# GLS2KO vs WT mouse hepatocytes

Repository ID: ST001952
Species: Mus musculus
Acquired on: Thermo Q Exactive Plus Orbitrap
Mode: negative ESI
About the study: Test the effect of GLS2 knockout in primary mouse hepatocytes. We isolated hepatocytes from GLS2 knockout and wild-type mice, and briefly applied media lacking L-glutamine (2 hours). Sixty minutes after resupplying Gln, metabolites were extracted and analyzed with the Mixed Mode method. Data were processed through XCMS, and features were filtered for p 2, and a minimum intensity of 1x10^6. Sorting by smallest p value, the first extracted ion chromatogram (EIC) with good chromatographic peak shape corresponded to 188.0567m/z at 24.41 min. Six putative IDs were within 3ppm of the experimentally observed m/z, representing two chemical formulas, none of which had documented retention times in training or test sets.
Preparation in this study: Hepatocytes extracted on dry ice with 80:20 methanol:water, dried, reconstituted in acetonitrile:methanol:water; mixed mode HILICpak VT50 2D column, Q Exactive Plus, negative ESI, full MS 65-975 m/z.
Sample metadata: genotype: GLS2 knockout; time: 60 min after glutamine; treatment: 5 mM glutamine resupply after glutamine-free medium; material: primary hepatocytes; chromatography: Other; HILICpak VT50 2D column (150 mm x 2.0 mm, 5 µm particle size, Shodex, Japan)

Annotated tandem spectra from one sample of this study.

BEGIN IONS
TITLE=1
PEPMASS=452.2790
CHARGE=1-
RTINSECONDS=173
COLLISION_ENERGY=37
78.9590 13 O3P-
90.8628 1
120.8899 1
126.9053 3
140.0123 2
196.0383 8 C5H11NO5P-
215.9563 1
255.2330 100 C16H31O2-
452.2770 17 C21H43NO7P- (precursor)
END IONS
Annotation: Fragments are those of a lysophosphatidylethanolamine. Mass fits LPE 16:0, C21H44NO7P, as [M-H]-. Branching and the place of the chain on the backbone are not determined.

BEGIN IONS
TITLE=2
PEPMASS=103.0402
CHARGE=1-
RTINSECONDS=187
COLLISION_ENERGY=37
59.0137 100 C2H3O2- (loss of C2H4O)
72.0716 7
88.9277 4
103.0403 16 C4H7O3- (precursor)
END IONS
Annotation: The ion is C4H7O3-. (p = 1.00)

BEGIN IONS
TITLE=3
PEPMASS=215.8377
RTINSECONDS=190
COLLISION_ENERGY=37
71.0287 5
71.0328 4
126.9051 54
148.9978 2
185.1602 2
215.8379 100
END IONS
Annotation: Unassigned.

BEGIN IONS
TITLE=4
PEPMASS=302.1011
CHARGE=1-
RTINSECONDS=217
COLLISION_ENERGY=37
78.9592 34 O3P-
87.1140 8
157.0035 9
242.0804 100 C7H17NO6P- (loss of C2H4O2)
END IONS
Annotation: The ion is C9H21NO8P-. (p = 0.99)

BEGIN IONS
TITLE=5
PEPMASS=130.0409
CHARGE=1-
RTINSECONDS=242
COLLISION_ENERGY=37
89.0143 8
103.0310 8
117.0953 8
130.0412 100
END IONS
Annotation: Ion C7H4N3-, likely [M-H]- of C7H5N3; structure open. (p = 0.92).
Ranked candidates for C7H5N3 [M-H]-: 3-(5-methyl-1H-imidazol-4-yl)prop-2-ynenitrile, Cc1[nH]cnc1C#CC#N: 0.12; 4-methyl-1H-pyrrole-2,3-dicarbonitrile, Cc1c[nH]c(C#N)c1C#N: 0.06; but-1-ene-1,1,2-tricarbonitrile, CCC(C#N)=C(C#N)C#N: 0.05; not listed: 0.77
